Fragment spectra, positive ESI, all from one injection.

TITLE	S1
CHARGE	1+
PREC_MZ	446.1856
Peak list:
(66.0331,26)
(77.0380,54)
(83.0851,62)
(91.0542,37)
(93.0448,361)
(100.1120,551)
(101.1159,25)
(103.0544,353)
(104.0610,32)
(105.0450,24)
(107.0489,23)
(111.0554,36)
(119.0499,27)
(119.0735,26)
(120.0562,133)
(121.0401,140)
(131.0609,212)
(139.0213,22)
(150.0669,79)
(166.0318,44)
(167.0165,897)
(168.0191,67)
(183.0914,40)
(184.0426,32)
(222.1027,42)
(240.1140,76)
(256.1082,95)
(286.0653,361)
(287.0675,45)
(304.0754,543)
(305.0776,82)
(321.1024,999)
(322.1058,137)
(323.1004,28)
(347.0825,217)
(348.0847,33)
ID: Likely formula C21H27N5O4S ([M+H]+, ion C21H28N5O4S+). Likely class: Benzene and substituted derivatives. It comes off at 12.4 min.

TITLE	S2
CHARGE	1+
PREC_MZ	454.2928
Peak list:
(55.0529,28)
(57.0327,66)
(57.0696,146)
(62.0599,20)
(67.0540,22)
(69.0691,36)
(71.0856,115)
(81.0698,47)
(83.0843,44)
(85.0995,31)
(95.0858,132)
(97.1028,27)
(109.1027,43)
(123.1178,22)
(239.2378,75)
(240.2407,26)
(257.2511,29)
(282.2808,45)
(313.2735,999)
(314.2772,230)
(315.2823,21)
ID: Fragments: 313.2735 C19H37O3+, 57.0696 C4H9+. lysophosphatidylethanolamine; LPE 16:0; C21H44NO7P; [M+H]+. The spectrum gives chain length, not branching or attachment site. It comes off at 16.3 min.

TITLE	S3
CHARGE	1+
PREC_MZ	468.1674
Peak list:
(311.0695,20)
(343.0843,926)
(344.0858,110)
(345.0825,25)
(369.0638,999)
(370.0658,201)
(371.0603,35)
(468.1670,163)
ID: Assigned ions: 369.0638 C15H14N4NaO4S+, 343.0843 C14H16N4NaO3S+. Composition C21H27N5NaO4S+; not identified further. It comes off at 12.3 min.

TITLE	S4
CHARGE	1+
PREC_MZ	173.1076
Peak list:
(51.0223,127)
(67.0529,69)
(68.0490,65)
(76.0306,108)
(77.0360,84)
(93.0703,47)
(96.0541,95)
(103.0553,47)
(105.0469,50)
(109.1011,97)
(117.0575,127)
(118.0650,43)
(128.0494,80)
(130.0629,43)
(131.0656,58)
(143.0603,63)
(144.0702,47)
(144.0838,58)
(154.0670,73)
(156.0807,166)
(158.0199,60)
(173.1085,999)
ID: Fragments: 156.0807 C11H10N+, 128.0494 C9H6N+, 51.0223 C4H3+. Composition C11H13N2+; not identified further. It comes off at 14.9 min.

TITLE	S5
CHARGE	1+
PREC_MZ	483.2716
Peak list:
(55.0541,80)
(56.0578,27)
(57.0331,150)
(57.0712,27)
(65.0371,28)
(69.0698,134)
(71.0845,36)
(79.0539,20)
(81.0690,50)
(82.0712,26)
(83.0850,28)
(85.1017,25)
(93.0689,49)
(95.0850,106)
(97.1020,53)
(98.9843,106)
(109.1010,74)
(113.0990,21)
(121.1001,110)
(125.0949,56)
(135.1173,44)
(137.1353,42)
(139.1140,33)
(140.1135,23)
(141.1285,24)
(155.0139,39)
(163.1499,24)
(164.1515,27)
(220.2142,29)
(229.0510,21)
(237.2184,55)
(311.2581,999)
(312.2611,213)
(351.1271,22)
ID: Fragment formulas: 311.2581 C19H35O3+, 98.9843 H4O4P+, 95.0850 C7H11+, 69.0698 C5H9+, 57.0331 C3H5O+, 55.0541 C4H7+. Likely formula C22H43O9P ([M+H]+, ion C22H44O9P+). It comes off at 16.1 min.

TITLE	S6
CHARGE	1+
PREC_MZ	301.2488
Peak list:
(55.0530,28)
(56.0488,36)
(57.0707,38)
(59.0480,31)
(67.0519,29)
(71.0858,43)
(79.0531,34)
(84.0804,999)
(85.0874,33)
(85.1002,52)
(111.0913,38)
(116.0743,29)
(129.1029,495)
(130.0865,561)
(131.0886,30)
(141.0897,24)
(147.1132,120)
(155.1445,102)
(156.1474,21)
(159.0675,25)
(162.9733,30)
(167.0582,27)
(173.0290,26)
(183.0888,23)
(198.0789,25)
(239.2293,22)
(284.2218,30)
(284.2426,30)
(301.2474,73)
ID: Lys-C10:0, C16H32N2O3, [M+H]+, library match (level 2). SMILES CCCCCCCCCC(=O)NC(CCCCN)C(=O)O Alternative with the same formula: C10:0 N-Acyl Lysine (CCCCCCCCCC(=O)NCCCCC(N)C(=O)O). It comes off at 11.0 min.

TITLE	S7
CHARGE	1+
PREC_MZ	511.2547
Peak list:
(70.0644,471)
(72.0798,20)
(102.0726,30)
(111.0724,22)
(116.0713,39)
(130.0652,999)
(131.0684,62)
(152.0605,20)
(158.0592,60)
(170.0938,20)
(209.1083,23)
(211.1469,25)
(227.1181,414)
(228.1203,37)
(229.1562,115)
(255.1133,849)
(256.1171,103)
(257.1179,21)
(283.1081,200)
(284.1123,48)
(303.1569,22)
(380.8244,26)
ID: Main product ions: 283.1081 C16H15N2O3+, 255.1133 C15H15N2O2+, 229.1562 C11H21N2O3+, 227.1181 C14H15N2O+, 130.0652 C9H8N+, 70.0644 C4H8N+. Likely formula C27H34N4O6 ([M+H]+, ion C27H35N4O6+). It comes off at 11.0 min.

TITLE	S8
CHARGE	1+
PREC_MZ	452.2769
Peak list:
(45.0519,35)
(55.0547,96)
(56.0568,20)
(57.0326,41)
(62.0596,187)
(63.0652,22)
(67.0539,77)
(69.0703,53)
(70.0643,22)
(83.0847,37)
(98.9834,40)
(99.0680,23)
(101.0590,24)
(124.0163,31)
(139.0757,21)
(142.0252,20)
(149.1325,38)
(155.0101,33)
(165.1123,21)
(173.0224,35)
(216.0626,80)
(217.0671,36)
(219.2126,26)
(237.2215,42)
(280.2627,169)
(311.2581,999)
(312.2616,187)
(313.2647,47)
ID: Main product ions: 311.2581 C19H35O3+, 280.2627 C18H34NO+, 62.0596 C2H8NO+, 55.0547 C4H7+. Fragments are those of a lysophosphatidylethanolamine. Mass fits LPE 16:1, C21H42NO7P, as [M+H]+. Double-bond position and branching are not determined. It comes off at 15.4 min.

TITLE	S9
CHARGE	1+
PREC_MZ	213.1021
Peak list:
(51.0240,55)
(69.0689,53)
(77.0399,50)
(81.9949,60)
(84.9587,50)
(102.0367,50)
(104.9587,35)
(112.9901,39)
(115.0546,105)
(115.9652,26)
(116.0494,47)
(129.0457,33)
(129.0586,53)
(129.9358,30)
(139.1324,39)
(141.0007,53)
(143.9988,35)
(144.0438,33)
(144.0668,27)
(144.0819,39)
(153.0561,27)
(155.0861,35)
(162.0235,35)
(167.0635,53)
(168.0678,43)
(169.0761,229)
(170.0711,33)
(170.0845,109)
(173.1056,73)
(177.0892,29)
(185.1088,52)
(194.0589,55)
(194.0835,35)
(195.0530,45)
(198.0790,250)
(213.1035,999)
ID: Peaks explained: 169.0761 C11H9N2+, 115.0546 C9H7+. Likely formula C13H12N2O ([M+H]+, ion C13H13N2O+). It comes off at 12.5 min.
Candidates for C13H12N2O [M+H]+, with the chance of each: Harmine, COc1ccc2c(c1)[nH]c1c(C)nccc12: 0.34 | 6-Methoxyharman, COc1ccc2[nH]c3c(C)nccc3c2c1: 0.10 | other: 0.56

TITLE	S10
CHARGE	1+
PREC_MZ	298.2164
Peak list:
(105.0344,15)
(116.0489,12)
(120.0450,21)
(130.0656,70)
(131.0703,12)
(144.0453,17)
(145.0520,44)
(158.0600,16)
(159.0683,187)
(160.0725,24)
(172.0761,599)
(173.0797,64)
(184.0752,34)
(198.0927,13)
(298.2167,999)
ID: Fragment formulas: 184.0752 C12H10NO+, 172.0761 C11H10NO+, 130.0656 C9H8N+. Composition C20H28NO+; not identified further. It comes off at 15.6 min.

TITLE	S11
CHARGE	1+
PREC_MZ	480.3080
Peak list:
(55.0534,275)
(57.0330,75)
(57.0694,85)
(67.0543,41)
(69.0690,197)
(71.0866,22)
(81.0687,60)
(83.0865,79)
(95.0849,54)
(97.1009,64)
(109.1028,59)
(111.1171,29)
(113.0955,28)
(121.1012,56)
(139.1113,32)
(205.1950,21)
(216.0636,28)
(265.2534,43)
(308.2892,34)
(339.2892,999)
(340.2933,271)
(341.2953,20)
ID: Peaks explained: 339.2892 C21H39O3+, 83.0865 C6H11+, 69.0690 C5H9+, 57.0694 C4H9+, 57.0330 C3H5O+, 55.0534 C4H7+. Lipid: LPE 18:1 (C23H46NO7P, [M+H]+). It comes off at 16.7 min.

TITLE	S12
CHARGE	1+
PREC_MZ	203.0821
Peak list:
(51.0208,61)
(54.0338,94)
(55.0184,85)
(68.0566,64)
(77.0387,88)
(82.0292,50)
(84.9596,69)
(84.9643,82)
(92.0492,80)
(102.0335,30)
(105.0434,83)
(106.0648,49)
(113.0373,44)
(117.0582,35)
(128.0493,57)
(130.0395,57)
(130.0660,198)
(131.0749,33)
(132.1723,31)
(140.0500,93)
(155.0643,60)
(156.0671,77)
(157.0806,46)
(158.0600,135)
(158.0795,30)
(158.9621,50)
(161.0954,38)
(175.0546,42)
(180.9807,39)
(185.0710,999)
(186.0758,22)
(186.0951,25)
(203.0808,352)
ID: Losses: H2O (water) to 185.0710. Formula C11H10N2O2, ion [M+H]+. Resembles Vasicinone (O=c1c2ccccc2nc2n1CCC2O) but not peak for peak; possibly an isomer. It comes off at 14.3 min.

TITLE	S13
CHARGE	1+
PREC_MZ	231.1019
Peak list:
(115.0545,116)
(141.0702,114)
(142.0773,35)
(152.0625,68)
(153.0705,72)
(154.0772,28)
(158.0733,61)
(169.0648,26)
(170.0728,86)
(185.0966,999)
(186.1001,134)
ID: Main product ions: 185.0966 C13H13O+, 153.0705 C12H9+, 141.0702 C11H9+, 115.0545 C9H7+. Composition C14H15O3+; not identified further. It comes off at 12.6 min.

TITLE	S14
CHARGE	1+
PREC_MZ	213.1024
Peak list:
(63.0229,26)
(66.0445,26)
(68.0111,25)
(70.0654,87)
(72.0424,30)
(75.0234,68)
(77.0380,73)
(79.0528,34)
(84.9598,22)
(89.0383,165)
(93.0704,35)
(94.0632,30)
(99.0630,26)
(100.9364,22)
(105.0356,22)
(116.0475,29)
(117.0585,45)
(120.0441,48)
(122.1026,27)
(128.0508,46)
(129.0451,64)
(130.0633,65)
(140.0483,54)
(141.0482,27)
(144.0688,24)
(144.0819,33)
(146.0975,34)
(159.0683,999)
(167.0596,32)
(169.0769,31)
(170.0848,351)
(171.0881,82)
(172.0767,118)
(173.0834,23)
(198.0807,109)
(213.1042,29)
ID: Peaks explained: 172.0767 C11H10NO+, 89.0383 C7H5+. Likely formula C13H12N2O ([M+H]+, ion C13H13N2O+). It comes off at 11.1 min.

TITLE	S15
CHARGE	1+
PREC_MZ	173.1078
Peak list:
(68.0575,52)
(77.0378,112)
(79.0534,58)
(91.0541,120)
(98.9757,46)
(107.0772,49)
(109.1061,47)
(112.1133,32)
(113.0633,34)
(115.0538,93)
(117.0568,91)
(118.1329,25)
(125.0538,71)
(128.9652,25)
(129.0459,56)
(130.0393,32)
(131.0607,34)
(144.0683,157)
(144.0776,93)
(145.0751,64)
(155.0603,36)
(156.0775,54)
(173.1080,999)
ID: Composition C11H13N2+; not identified further. It comes off at 16.0 min.

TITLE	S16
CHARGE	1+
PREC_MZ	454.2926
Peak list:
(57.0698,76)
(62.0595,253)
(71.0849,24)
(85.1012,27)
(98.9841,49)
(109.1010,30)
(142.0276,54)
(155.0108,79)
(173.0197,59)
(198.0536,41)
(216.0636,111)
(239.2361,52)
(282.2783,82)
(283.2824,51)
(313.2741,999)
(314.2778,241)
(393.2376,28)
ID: Fragments: 313.2741 C19H37O3+, 216.0636 C5H15NO6P+, 62.0595 C2H8NO+. [M+H]+ of LPE 16:0, C21H44NO7P (rule-based lipid annotation). It comes off at 16.7 min.

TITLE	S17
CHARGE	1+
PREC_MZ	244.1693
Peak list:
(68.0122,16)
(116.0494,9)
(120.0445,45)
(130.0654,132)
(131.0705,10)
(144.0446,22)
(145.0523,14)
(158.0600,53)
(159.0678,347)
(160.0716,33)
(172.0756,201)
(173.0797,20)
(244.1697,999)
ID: Level 2: HHQ | C16H21NO | [M+H]+ | CCCCCCCc1cc(=O)c2ccccc2[nH]1. It comes off at 13.1 min.

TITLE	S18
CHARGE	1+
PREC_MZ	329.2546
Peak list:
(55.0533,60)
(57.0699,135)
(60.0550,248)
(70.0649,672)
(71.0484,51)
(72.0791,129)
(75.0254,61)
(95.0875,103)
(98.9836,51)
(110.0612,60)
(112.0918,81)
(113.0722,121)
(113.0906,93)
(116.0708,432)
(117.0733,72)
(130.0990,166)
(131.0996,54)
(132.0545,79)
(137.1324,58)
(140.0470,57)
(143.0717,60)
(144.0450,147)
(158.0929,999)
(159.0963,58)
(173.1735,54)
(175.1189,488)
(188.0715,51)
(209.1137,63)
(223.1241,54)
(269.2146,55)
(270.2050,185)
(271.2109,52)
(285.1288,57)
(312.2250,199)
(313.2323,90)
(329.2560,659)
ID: Fragments: 175.1189 C6H15N4O2+, 158.0929 C6H12N3O2+, 116.0708 C5H10NO2+, 70.0649 C4H8N+. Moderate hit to C10:0 N-Acyl Arginine, O=C(O)C(CCCN=C(N)N)NC(=O)CCCCCCCCC; C16H32N4O3 as [M+H]+. The formula is firmer than the structure. It comes off at 11.2 min.

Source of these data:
Species: Pseudomonas aeruginosa
Instrument: timsTOF Pro
Method: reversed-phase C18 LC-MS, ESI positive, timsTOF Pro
Extract: methanol
Strain: isolate F1864
Time: grown to OD600 about 2
Medium: LB medium
Material: bacterial cell pellet
Project: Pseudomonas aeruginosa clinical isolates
Tags: Pseudomonas aeruginosa
